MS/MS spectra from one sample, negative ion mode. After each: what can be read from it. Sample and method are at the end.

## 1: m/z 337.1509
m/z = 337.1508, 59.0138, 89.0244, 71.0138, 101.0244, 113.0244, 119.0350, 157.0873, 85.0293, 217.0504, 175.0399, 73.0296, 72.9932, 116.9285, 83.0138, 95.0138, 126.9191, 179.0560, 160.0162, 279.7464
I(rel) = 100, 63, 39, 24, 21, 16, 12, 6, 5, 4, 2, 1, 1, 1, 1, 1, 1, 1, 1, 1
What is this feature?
C14H25O9-; most likely C14H26O9 as [M-H]-. No structure assigned. Energy setting: 27.5.
Assigned peaks: 337.1508: precursor; 157.0873: C8H13O3-; 119.0350: C4H7O4-; 113.0244: C5H5O3-; 101.0244: C4H5O3-; 89.0244: C3H5O3-; 85.0293: C4H5O2-; 71.0138: C3H3O2-; 59.0138: C2H3O2-

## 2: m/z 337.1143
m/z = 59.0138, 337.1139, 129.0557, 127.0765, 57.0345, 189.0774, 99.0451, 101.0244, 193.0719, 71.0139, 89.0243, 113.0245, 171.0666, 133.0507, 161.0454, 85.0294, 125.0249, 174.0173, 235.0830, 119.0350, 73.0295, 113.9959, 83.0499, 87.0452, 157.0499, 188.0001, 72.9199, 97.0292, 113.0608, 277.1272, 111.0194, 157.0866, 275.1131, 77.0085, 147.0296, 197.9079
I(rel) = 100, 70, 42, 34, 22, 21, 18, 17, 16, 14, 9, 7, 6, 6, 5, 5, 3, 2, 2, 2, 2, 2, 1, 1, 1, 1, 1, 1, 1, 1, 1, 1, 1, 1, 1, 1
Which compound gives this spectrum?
C13H21O10-; most likely C13H22O10 as [M-H]-. No structure assigned. Energy setting: 27.5.
Assigned peaks: 337.1139: precursor; 193.0719: C7H13O6-; 189.0774: C8H13O5-; 171.0666: C8H11O4-; 161.0454: C6H9O5-; 133.0507: C5H9O4-; 129.0557: C6H9O3-; 127.0765: C7H11O2-; 113.0245: C5H5O3-; 101.0244: C4H5O3-; 99.0451: C5H7O2-; 89.0243: C3H5O3-; 85.0294: C4H5O2-; 71.0139: C3H3O2-; 59.0138: C2H3O2-; 57.0345: C3H5O-
Ranked candidates for C13H22O10 [M-H]-: COC1OC(COC(=O)CC(C)(O)CC(=O)O)C(O)C(O)C1O (in silico) (0.13); COC1OC(CO)C(OC(=O)CC(C)(O)CC(=O)O)C(O)C1O (in silico) (0.05); none of these (0.82)

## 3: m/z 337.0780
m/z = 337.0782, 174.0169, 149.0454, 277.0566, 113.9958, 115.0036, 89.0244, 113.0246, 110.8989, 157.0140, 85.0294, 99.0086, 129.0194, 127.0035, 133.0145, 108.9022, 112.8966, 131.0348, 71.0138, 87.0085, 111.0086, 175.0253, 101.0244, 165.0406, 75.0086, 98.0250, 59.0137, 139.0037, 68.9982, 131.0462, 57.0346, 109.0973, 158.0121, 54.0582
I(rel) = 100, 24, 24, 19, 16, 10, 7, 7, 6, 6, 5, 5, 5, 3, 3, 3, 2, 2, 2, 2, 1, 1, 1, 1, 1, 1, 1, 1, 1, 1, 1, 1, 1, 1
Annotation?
Formula C12H18O11, ion [M-H]-. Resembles ascorbyl glucoside (O=C1OC(C(O)CO)C(O)=C1OC1OC(CO)C(O)C(O)C1O) but not peak for peak; possibly an isomer. Belongs to Fatty Acyls. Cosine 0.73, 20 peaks. Energy setting: 27.5.
Assigned peaks: 337.0782: precursor; 277.0566: C10H13O9- (C2H4O2 lost); 174.0169: C6H6O6-•; 157.0140: C6H5O5-; 129.0194: C5H5O4-; 127.0035: C5H3O4-; 115.0036: C4H3O4-; 113.9958: C4H2O4-•; 113.0246: C5H5O3-; 111.0086: C5H3O3-; 101.0244: C4H5O3-; 99.0086: C4H3O3-; 89.0244: C3H5O3-; 87.0085: C3H3O3-; 85.0294: C4H5O2-; 75.0086: C2H3O3-; 71.0138: C3H3O2-; 68.9982: C3HO2-; 59.0137: C2H3O2-; 57.0346: C3H5O-

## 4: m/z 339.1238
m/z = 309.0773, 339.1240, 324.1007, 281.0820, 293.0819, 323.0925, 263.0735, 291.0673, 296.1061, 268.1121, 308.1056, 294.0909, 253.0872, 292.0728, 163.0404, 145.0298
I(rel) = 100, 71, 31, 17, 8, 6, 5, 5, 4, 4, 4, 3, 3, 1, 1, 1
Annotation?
C20H19O5-; most likely C20H20O5 as [M-H]-. No structure assigned. Energy setting: 27.5.
Assigned peaks: 339.1240: precursor; 324.1007: C19H16O5-•; 323.0925: C19H15O5- (CH4 lost); 309.0773: C18H13O5- (C2H6 lost); 293.0819: C18H13O4- (C2H6O lost); 291.0673: C18H11O4- (C2H8O lost); 281.0820: C17H13O4- (C3H6O lost)

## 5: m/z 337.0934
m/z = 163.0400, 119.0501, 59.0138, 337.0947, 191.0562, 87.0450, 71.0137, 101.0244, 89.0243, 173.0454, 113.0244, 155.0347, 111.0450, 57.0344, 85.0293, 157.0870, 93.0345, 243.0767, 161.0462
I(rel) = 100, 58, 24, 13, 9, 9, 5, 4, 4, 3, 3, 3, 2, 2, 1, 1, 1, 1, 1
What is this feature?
Level 2: 1,3,4-trihydroxy-5-[(E)-3-(4-hydroxyphenyl)prop-2-enoyl]oxycyclohexane-1-carboxylic acid | C16H18O8 | [M-H]- | O=C(C=Cc1ccc(O)cc1)OC1CC(O)(C(=O)O)CC(O)C1O No standard was run, so an isomer is possible. Belongs to Organic oxygen compounds > Organooxygen compounds. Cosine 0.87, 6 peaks. Energy setting: 27.5.
Assigned peaks: 337.0947: precursor; 191.0562: C7H11O6- quinate; 173.0454: C7H9O5- from *C1CC(O)(C(=O)O)CC(O)C1O; 163.0400: C9H7O3- coumarate; 155.0347: C7H7O4-; 119.0501: C8H7O- from *C=Cc1ccc(O)cc1; 111.0450: C6H7O2-

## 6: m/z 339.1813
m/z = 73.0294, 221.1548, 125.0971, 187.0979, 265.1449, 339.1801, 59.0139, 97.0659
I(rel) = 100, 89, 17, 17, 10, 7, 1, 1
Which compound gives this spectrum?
C18H27O6-; most likely C18H28O6 as [M-H]-. No structure assigned. Energy setting: 27.5.
Assigned peaks: 339.1801: precursor; 265.1449: C15H21O4- (C3H6O2 lost); 221.1548: C14H21O2-; 187.0979: C9H15O4-; 125.0971: C8H13O-; 73.0294: C3H5O2-

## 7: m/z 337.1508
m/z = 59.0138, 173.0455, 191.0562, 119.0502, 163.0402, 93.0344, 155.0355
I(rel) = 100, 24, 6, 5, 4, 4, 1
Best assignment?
Best ion formula, uncertain: C14H25O9-. Energy setting: 27.5.
Assigned peaks: 191.0562: C7H11O6-; 173.0455: C7H9O5-; 163.0402: C9H7O3-; 119.0502: C8H7O-; 59.0138: C2H3O2-

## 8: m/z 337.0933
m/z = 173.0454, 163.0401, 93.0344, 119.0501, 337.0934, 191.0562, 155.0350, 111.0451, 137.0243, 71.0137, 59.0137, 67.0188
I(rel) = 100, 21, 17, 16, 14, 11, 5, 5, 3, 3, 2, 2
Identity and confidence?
Neutral formula C16H18O8 ([M-H]-); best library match 4-P-Coumaroylquinic acid, SMILES OC(=O)C1(O)CC(O)C(OC(=O)C=Cc2ccc(O)cc2)C(O)C1. Belongs to Organooxygen compounds. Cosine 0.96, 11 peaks. Energy setting: 27.5.
Assigned peaks: 337.0934: precursor; 191.0562: C7H11O6- quinate; 173.0454: C7H9O5- from *C1C(O)CC(O)(C(=O)O)CC1O; 163.0401: C9H7O3- coumarate; 155.0350: C7H7O4-; 137.0243: C7H5O3-; 119.0501: C8H7O- from *C=Cc1ccc(O)cc1; 111.0451: C6H7O2-; 93.0344: C6H5O- from *c1ccc(O)cc1; 71.0137: C3H3O2-; 67.0188: C4H3O-; 59.0137: C2H3O2- acetate or sugar cross-ring ion

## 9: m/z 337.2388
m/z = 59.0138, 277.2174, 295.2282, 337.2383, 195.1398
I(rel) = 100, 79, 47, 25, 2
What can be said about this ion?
Ion formula C20H33O4-; adduct and structure open. Energy setting: 27.5.
Assigned peaks: 337.2383: precursor; 295.2282: C18H31O3- (C2H2O lost); 277.2174: C18H29O2- (C2H4O2 lost); 59.0138: C2H3O2-

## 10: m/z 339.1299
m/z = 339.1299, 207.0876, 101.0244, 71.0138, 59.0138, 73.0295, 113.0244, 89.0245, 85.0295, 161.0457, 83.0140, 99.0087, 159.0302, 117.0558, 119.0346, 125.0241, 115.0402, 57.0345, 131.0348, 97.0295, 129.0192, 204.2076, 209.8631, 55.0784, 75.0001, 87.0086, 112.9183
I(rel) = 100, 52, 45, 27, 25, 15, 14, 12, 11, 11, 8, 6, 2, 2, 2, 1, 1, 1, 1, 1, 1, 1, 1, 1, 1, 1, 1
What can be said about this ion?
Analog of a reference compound (CCCOC1OC(CO)C(O)C(O)C1OC1OCC(O)C(O)C1O); mass difference -14.0157, -CH2. Formula C13H24O10, [M-H]-. Probably one CH2 fewer (demethylated form or lower homolog); the site is not known. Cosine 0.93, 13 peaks. Energy setting: 27.5.
Assigned peaks: 339.1299: precursor; 207.0876: C8H15O6-; 161.0457: C6H9O5-; 159.0302: C6H7O5-; 129.0192: C5H5O4-; 113.0244: C5H5O3-; 101.0244: C4H5O3-; 99.0087: C4H3O3-; 89.0245: C3H5O3-; 87.0086: C3H3O3-; 85.0295: C4H5O2-; 83.0140: C4H3O2-; 73.0295: C3H5O2-; 71.0138: C3H3O2-; 59.0138: C2H3O2-

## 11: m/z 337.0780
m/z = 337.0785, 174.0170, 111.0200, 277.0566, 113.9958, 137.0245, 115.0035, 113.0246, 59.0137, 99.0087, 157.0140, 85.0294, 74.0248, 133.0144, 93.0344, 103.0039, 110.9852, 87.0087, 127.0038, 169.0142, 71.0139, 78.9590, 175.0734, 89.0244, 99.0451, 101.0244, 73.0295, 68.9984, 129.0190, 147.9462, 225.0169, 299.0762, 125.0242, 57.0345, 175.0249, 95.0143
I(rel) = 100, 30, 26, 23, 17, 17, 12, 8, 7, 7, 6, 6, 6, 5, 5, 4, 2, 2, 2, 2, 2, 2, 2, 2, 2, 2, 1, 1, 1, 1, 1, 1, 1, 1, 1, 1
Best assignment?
Ion formula C12H17O11-; adduct and structure open. Likely class: Fatty Acyls. Energy setting: 27.5.
Assigned peaks: 337.0785: precursor; 277.0566: C10H13O9- (C2H4O2 lost); 174.0170: C6H6O6-•; 169.0142: C7H5O5-; 157.0140: C6H5O5-; 137.0245: C7H5O3-; 133.0144: C4H5O5-; 129.0190: C5H5O4-; 127.0038: C5H3O4-; 115.0035: C4H3O4-; 113.9958: C4H2O4-•; 103.0039: C3H3O4-; 101.0244: C4H5O3-; 99.0451: C5H7O2-; 99.0087: C4H3O3-; 93.0344: C6H5O-; 89.0244: C3H5O3-; 87.0087: C3H3O3-; 85.0294: C4H5O2-; 73.0295: C3H5O2-; 71.0139: C3H3O2-; 68.9984: C3HO2-; 59.0137: C2H3O2-

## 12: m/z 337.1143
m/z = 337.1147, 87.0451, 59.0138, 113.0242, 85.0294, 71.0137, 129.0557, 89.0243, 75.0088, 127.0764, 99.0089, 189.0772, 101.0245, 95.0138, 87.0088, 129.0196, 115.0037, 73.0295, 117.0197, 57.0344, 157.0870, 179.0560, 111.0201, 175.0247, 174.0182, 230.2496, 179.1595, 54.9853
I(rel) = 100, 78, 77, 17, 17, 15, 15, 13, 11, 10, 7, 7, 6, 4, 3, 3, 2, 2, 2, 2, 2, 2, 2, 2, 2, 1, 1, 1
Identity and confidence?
C13H21O10-; most likely C13H22O10 as [M-H]-. No structure assigned. Energy setting: 27.5.
Assigned peaks: 337.1147: precursor; 189.0772: C8H13O5-; 129.0557: C6H9O3-; 127.0764: C7H11O2-; 113.0242: C5H5O3-; 101.0245: C4H5O3-; 99.0089: C4H3O3-; 95.0138: C5H3O2-; 89.0243: C3H5O3-; 87.0451: C4H7O2-; 85.0294: C4H5O2-; 75.0088: C2H3O3-; 71.0137: C3H3O2-; 59.0138: C2H3O2-

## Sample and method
Source given for the study: Astragalus membranaceus
MS platform: Q Exactive
Project: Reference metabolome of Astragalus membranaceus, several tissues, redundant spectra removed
